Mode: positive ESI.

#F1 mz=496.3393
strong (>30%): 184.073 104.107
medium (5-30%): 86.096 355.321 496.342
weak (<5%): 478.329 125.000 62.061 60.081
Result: The ion is C24H51NO7P+. Likely class: Glycerophospholipids. Confidence 1.00. RT 431 s.
Peak formulas, by exact mass: 496.342 precursor; 355.321 C22H43O3+; 184.073 C5H15NO4P+; 104.107 C5H14NO+; 86.096 C5H12N+

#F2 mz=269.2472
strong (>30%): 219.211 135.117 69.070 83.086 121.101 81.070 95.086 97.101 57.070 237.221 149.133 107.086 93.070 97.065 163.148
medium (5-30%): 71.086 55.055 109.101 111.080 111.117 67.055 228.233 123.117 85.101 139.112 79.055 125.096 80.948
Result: The ion is C17H33O2+. Likely class: Fatty Acyls. Confidence 1.00. RT 431 s.
Possible structures for C17H34O3 [M+H-H2O]+ (probability): methyl 7-hydroxyhexadecanoate, CCCCCCCCCC(O)CCCCCC(=O)OC, p=0.07; methyl 10-hydroxyhexadecanoate, CCCCCCC(O)CCCCCCCCC(=O)OC, p=0.07; methyl 8-hydroxyhexadecanoate, CCCCCCCCC(O)CCCCCCC(=O)OC, p=0.06; methyl 6-hydroxyhexadecanoate, CCCCCCCCCCC(O)CCCCC(=O)OC, p=0.05; methyl 9-hydroxyhexadecanoate, CCCCCCCC(O)CCCCCCCC(=O)OC, p=0.03; something else, p=0.72
Peak formulas, by exact mass: 237.221 C16H29O+ (CH4O lost); 219.211 C16H27+ (CH6O2 lost); 139.112 C9H15O+; 135.117 C10H15+; 125.096 C8H13O+; 123.117 C9H15+; 121.101 C9H13+; 111.117 C8H15+; 111.080 C7H11O+; 109.101 C8H13+; 107.086 C8H11+; 97.101 C7H13+; 97.065 C6H9O+; 95.086 C7H11+; 93.070 C7H9+; 85.101 C6H13+; 83.086 C6H11+; 81.070 C6H9+; 79.055 C6H7+; 71.086 C5H11+; 69.070 C5H9+; 67.055 C5H7+; 57.070 C4H9+; 55.055 C4H7+

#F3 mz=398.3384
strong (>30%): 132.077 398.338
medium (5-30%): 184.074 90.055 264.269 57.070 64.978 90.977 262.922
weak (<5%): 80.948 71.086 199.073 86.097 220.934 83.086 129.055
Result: Likely formula C22H43N3O3 ([M+H]+, ion C22H44N3O3+). Likely class: Carboxylic acids and derivatives. Confidence 0.91. RT 433 s.
Possible structures for C22H43N3O3 [M+H]+ (probability): 2-[methyl-(N-octadecanoylcarbamimidoyl)amino]acetic acid, CCCCCCCCCCCCCCCCCC(=O)NC(=N)N(C)CC(=O)O, p=0.10; something else, p=0.90
Peak formulas, by exact mass: 398.338 precursor; 264.269 C18H34N+; 132.077 C4H10N3O2+; 90.055 C3H8NO2+; 86.097 C5H12N+; 71.086 C5H11+; 57.070 C4H9+

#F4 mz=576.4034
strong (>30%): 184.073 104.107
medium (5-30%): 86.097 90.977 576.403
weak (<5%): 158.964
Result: Level 3: LPC 22:2 | C30H58NO7P | [M+H]+. RT 433 s.
Peak formulas, by exact mass: 576.403 precursor; 184.073 C5H15NO4P+; 104.107 C5H14NO+; 86.097 C5H12N+

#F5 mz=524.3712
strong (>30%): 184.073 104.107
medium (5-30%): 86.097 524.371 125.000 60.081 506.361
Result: Lipid: LPC 18:0 (C26H54NO7P, [M+H]+). RT 436 s.
Peak formulas, by exact mass: 524.371 precursor; 506.361 C26H53NO6P+ (H2O lost); 184.073 C5H15NO4P+; 125.000 C2H6O4P+; 104.107 C5H14NO+; 86.097 C5H12N+; 60.081 C3H10N+

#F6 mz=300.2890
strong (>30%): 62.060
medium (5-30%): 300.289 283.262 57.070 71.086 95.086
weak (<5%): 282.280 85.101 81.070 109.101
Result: Putatively Palmitoylethanolamide (C18H37NO2, [M+H]+): CCCCCCCCCCCCCCCC(=O)NCCO Branching and double-bond position are not determined by this spectrum. Belongs to Organic acids and derivatives / Carboximidic acids and derivatives. RT 437 s.
Peak formulas, by exact mass: 300.289 precursor; 283.262 C18H35O2+ (NH3 lost); 282.280 C18H36NO+ (H2O lost); 109.101 C8H13+; 95.086 C7H11+; 85.101 C6H13+; 81.070 C6H9+; 71.086 C5H11+; 62.060 C2H8NO+; 57.070 C4H9+

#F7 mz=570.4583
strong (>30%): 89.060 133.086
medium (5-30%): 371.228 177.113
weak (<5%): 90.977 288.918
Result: Likely formula C29H60O9 ([M+NH4]+, ion C29H64NO9+). Likely class: Organooxygen compounds. Confidence 0.95. RT 443 s.
Possible structures for C29H60O9 [M+NH4]+ (probability): CCCCCCCCCCCC(C)OCCOCCOCCOCCOCCOCCOCCOCCO, p=0.26; CCCCCCCCCCCCCOCCOCCOCCOCCOCCOCCOCCOCCO, p=0.14; CCCCCCCCCCC(CC)OCCOCCOCCOCCOCCOCCOCCOCCO (in silico), p=0.04; CCCCCCC(CCCCCC)OCCOCCOCCOCCOCCOCCOCCOCCO (in silico), p=0.03; something else, p=0.53
Peak formulas, by exact mass: 371.228 C16H35O9+; 177.113 C8H17O4+; 133.086 C6H13O3+; 89.060 C4H9O2+

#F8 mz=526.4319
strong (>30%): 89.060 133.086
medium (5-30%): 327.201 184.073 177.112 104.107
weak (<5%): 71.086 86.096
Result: Likely formula C27H56O8 ([M+NH4]+, ion C27H60NO8+). Likely class: Organooxygen compounds. Confidence 0.96. RT 444 s.
Possible structures for C27H56O8 [M+NH4]+ (probability): CCCCCCCCCCCCCOCCOCCOCCOCCOCCOCCOCCO, p=0.19; CCCCCCCCCCCC(C)OCCOCCOCCOCCOCCOCCOCCO (in silico), p=0.10; something else, p=0.71
Peak formulas, by exact mass: 327.201 C14H31O8+; 184.073 C9H12O4+•; 71.086 C5H11+

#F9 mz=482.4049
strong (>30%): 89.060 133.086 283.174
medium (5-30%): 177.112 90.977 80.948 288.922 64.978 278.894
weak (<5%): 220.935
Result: Likely formula C25H52O7 ([M+NH4]+, ion C25H56NO7+). Likely class: Organooxygen compounds. Confidence 0.91. RT 445 s.
Possible structures for C25H52O7 [M+NH4]+ (probability): CCCCCCCCCCCCCOCCOCCOCCOCCOCCOCCO, p=0.28; CCCCCCCCCCCC(C)OCCOCCOCCOCCOCCOCCO (in silico), p=0.06; something else, p=0.66
Peak formulas, by exact mass: 283.174 C12H27O7+

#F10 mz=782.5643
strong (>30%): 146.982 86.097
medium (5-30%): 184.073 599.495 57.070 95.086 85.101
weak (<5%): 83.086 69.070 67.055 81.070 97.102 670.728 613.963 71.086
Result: Ion formula probably C42H82NNaO8P+. Likely class: Glycerophospholipids. Confidence 0.64. RT 446 s.
Peak formulas, by exact mass: 146.982 C2H5NaO4P+; 95.086 C7H11+; 86.097 C5H12N+; 85.101 C6H13+; 83.086 C6H11+; 81.070 C6H9+; 69.070 C5H9+; 67.055 C5H7+; 57.070 C4H9+

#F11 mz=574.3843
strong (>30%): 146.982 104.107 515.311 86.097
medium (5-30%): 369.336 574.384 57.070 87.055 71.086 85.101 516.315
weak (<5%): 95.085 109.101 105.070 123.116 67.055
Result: Likely formula C28H58NO7P ([M+Na]+, ion C28H58NNaO7P+). Likely class: Glycerophospholipids. Confidence 0.97. RT 448 s.
Peak formulas, by exact mass: 574.384 precursor; 515.311 C25H49NaO7P+ (C3H9N lost); 369.336 C23H45O3+; 146.982 C2H5NaO4P+; 104.107 C5H14NO+; 95.085 C7H11+; 86.097 C5H12N+; 85.101 C6H13+; 71.086 C5H11+; 57.070 C4H9+

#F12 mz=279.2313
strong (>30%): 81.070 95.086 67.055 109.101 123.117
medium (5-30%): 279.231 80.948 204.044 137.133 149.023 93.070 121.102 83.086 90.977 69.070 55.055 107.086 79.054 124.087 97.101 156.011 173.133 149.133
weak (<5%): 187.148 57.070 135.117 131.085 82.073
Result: The ion is C18H31O2+. Likely class: Fatty Acyls. Confidence 1.00. RT 449 s.
Peak formulas, by exact mass: 279.231 precursor; 149.133 C11H17+; 137.133 C10H17+; 135.117 C10H15+; 131.085 C10H11+; 123.117 C9H15+; 121.102 C9H13+; 109.101 C8H13+; 107.086 C8H11+; 97.101 C7H13+; 95.086 C7H11+; 93.070 C7H9+; 83.086 C6H11+; 81.070 C6H9+; 79.054 C6H7+; 69.070 C5H9+; 67.055 C5H7+; 57.070 C4H9+; 55.055 C4H7+

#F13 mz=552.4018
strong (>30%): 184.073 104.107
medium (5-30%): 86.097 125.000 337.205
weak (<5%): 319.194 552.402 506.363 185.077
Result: Level 3: LPC 20:0 | C28H58NO7P | [M+H]+. Branching and the place of the chain on the backbone are not determined. RT 449 s.
Peak formulas, by exact mass: 552.402 precursor; 184.073 C5H15NO4P+; 125.000 C2H6O4P+; 104.107 C5H14NO+; 86.097 C5H12N+

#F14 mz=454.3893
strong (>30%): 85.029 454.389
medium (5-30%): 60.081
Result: Lipid: CAR 20:1 (C27H51NO4, [M+H]+). The chain is known only by its carbons and double bonds. RT 451 s.
Peak formulas, by exact mass: 454.389 precursor; 85.029 C4H5O2+; 60.081 C3H10N+

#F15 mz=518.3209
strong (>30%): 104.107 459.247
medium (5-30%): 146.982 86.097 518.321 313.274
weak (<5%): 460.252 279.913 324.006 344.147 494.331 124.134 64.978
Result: Lipid LPC 16:0 (C24H50NO7P, [M+Na]+), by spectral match. The spectrum gives chain length, not branching or attachment site. Class: lysophosphatidylcholine. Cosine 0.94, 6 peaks. RT 452 s.
Peak formulas, by exact mass: 518.321 precursor; 459.247 C21H41NaO7P+ (C3H9N lost); 313.274 C19H37O3+; 146.982 C2H5NaO4P+; 104.107 C5H14NO+; 86.097 C5H12N+

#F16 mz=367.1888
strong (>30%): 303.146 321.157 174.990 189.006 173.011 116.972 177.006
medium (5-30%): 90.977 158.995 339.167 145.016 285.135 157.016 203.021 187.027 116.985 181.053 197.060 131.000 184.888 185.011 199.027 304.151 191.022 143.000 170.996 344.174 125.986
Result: No annotation. RT 453 s.

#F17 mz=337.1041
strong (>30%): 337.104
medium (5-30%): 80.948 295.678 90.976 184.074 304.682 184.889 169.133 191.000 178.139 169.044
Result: No annotation. RT 455 s.

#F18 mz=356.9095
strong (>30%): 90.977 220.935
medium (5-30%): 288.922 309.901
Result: Not annotated. RT 458 s.

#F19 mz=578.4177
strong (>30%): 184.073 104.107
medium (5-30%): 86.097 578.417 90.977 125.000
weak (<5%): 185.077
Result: LPC 22:1, C30H60NO7P, [M+H]+; lysophosphatidylcholine by its class-specific fragments. RT 460 s.
Peak formulas, by exact mass: 578.417 precursor; 184.073 C5H15NO4P+; 125.000 C2H6O4P+; 104.107 C5H14NO+; 86.097 C5H12N+

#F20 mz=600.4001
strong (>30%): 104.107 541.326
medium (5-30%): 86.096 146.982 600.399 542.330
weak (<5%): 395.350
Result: [M+Na]+ of LPC 22:1, C30H60NO7P. Confidence 0.93. RT 462 s.
Peak formulas, by exact mass: 600.399 precursor; 541.326 C27H51NaO7P+ (C3H9N lost); 146.982 C2H5NaO4P+; 104.107 C5H14NO+; 86.096 C5H12N+

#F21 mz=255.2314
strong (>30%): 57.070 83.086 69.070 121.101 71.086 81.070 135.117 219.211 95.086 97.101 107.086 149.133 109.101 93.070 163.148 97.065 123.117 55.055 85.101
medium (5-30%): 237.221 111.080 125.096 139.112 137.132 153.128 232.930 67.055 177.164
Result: The ion is C16H31O2+. Likely class: Fatty Acyls. Confidence 1.00. RT 463 s.
Peak formulas, by exact mass: 237.221 C16H29O+ (H2O lost); 219.211 C16H27+ (2 H2O lost); 177.164 C13H21+ (C3H10O2 lost); 153.128 C10H17O+; 139.112 C9H15O+; 137.132 C10H17+; 135.117 C10H15+; 125.096 C8H13O+; 123.117 C9H15+; 121.101 C9H13+; 111.080 C7H11O+; 109.101 C8H13+; 107.086 C8H11+; 97.101 C7H13+; 97.065 C6H9O+; 95.086 C7H11+; 93.070 C7H9+; 85.101 C6H13+; 83.086 C6H11+; 81.070 C6H9+; 71.086 C5H11+; 69.070 C5H9+; 67.055 C5H7+; 57.070 C4H9+; 55.055 C4H7+

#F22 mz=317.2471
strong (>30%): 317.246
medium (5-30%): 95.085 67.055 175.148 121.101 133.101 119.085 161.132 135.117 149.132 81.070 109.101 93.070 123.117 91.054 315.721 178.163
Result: The ion is C21H33O2+. Confidence 0.99. RT 464 s.
Peak formulas, by exact mass: 317.246 precursor; 175.148 C13H19+; 161.132 C12H17+; 149.132 C11H17+; 135.117 C10H15+; 133.101 C10H13+; 123.117 C9H15+; 121.101 C9H13+; 119.085 C9H11+; 109.101 C8H13+; 95.085 C7H11+; 93.070 C7H9+; 91.054 C7H7+; 81.070 C6H9+; 67.055 C5H7+
